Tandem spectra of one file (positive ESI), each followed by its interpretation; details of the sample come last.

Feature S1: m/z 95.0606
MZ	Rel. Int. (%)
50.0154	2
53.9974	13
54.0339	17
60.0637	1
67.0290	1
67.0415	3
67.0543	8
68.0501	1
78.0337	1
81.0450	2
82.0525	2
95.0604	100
Ion formula C5H7N2+; adduct and structure open. Estimated probability 1.00.
Fragment ions: 95.0604: C5H7N2+ (precursor); 81.0450: C4H5N2+ loss of CH2; 78.0337: C5H4N+ loss of NH3; 68.0501: C4H6N+ loss of HCN; 67.0290: C3H3N2+ loss of C2H4; 54.0339: C3H4N+ loss of C2H3N

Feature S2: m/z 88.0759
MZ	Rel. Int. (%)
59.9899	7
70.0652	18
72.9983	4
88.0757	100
Likely formula C4H9NO ([M+H]+, ion C4H10NO+). Estimated probability 0.97.
Fragment ions: 88.0757: C4H10NO+ (precursor); 70.0652: C4H8N+ loss of H2O
Possible structures for C4H9NO [M+H]+ (probability): 0.29 2-(1-Aziridinyl)ethanol, OCCN1CC1; 0.06 2-aminobut-3-en-2-ol, C=CC(C)(N)O; 0.05 (1-methylaziridin-2-yl)methanol, CN1CC1CO; 0.60 none of these

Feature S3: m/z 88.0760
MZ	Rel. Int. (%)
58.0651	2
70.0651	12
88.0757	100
Likely formula C4H9NO ([M+H]+, ion C4H10NO+). Estimated probability 0.97.
Fragment ions: 88.0757: C4H10NO+ (precursor); 70.0651: C4H8N+ loss of H2O; 58.0651: C3H8N+ loss of CH2O
Possible structures for C4H9NO [M+H]+ (probability): 0.41 Morpholine, C1COCCN1; 0.05 2-(1-Aziridinyl)ethanol, OCCN1CC1; 0.54 none of these

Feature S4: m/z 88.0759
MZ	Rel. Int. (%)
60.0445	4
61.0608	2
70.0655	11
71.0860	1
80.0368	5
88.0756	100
Likely formula C4H9NO ([M+H]+, ion C4H10NO+). Estimated probability 0.90.
Fragment ions: 88.0756: C4H10NO+ (precursor); 70.0655: C4H8N+ loss of H2O; 60.0445: C2H6NO+ loss of C2H4
Possible structures for C4H9NO [M+H]+ (probability): 0.26 2-aminobut-3-en-2-ol, C=CC(C)(N)O; 0.10 2-(1-Aziridinyl)ethanol, OCCN1CC1; 0.08 1-hydroxy-2-methylazetidine, CC1CCN1O; 0.56 none of these

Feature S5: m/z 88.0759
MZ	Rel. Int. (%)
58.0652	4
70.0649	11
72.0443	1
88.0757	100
Likely formula C4H9NO ([M+H]+, ion C4H10NO+). Estimated probability 0.98.
Fragment ions: 88.0757: C4H10NO+ (precursor); 72.0443: C3H6NO+ loss of CH4; 70.0649: C4H8N+ loss of H2O; 58.0652: C3H8N+ loss of CH2O
Possible structures for C4H9NO [M+H]+ (probability): 0.34 Morpholine, C1COCCN1; 0.10 3,3-dimethylaziridin-2-ol, CC1(C)NC1O; 0.08 (1-methylaziridin-2-yl)methanol, CN1CC1CO; 0.04 2-(1-Aziridinyl)ethanol, OCCN1CC1; 0.44 none of these

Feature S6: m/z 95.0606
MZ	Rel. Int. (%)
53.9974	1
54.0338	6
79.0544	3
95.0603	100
Ion formula C5H7N2+; adduct and structure open. Estimated probability 0.99.
Fragment ions: 95.0603: C5H7N2+ (precursor); 54.0338: C3H4N+ loss of C2H3N

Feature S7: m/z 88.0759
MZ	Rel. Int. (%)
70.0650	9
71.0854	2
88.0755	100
Likely formula C4H9NO ([M+H]+, ion C4H10NO+). Estimated probability 0.99.
Fragment ions: 88.0755: C4H10NO+ (precursor); 70.0650: C4H8N+ loss of H2O

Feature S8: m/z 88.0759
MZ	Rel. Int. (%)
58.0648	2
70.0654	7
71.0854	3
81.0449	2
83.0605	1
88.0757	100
Likely formula C4H9NO ([M+H]+, ion C4H10NO+). Estimated probability 0.90.
Fragment ions: 88.0757: C4H10NO+ (precursor); 70.0654: C4H8N+ loss of H2O; 58.0648: C3H8N+ loss of CH2O
Possible structures for C4H9NO [M+H]+ (probability): 0.26 2-(methylamino)prop-2-en-1-ol, C=C(CO)NC; 0.13 2-(1-Aziridinyl)ethanol, OCCN1CC1; 0.12 1-ethylaziridin-2-ol, CCN1CC1O; 0.49 none of these

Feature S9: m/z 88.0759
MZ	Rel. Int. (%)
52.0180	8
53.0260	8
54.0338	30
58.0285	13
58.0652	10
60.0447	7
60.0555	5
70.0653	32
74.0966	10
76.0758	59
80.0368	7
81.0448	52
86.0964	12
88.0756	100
Likely formula C4H9NO ([M+H]+, ion C4H10NO+). Estimated probability 0.91.
Fragment ions: 88.0756: C4H10NO+ (precursor); 70.0653: C4H8N+ loss of H2O; 60.0447: C2H6NO+ loss of C2H4; 58.0652: C3H8N+ loss of CH2O; 58.0285: C2H4NO+ loss of C2H6; 54.0338: C3H4N+ loss of CH6O
Possible structures for C4H9NO [M+H]+ (probability): 0.19 Morpholine, C1COCCN1; 0.08 1,3-dimethylaziridin-2-ol, CC1C(O)N1C; 0.07 1-amino-2-methylcyclopropan-1-ol, CC1CC1(N)O; 0.04 2-(1-Aziridinyl)ethanol, OCCN1CC1; 0.62 none of these

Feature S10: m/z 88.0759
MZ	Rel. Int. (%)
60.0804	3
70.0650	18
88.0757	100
Likely formula C4H9NO ([M+H]+, ion C4H10NO+). Estimated probability 0.96.
Fragment ions: 88.0757: C4H10NO+ (precursor); 70.0650: C4H8N+ loss of H2O; 60.0804: C3H10N+ loss of CO
Possible structures for C4H9NO [M+H]+ (probability): 0.16 Isobutyramide, CC(C)C(N)=O; 0.05 2-(1-Aziridinyl)ethanol, OCCN1CC1; 0.03 pyrrolidin-3-ol, OC1CCNC1; 0.76 none of these

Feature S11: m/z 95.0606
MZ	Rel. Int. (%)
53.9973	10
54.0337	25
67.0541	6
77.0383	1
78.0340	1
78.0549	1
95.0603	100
Ion formula C5H7N2+; adduct and structure open. Estimated probability 1.00.
Fragment ions: 95.0603: C5H7N2+ (precursor); 78.0340: C5H4N+ loss of NH3; 54.0337: C3H4N+ loss of C2H3N

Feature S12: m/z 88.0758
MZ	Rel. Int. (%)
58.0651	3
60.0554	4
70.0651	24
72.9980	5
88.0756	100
Likely formula C4H9NO ([M+H]+, ion C4H10NO+). Estimated probability 0.90.
Fragment ions: 88.0756: C4H10NO+ (precursor); 70.0651: C4H8N+ loss of H2O; 58.0651: C3H8N+ loss of CH2O
Possible structures for C4H9NO [M+H]+ (probability): 0.37 1-ethylaziridin-2-ol, CCN1CC1O; 0.12 2-(1-Aziridinyl)ethanol, OCCN1CC1; 0.09 2-(methylamino)cyclopropan-1-ol, CNC1CC1O; 0.42 none of these
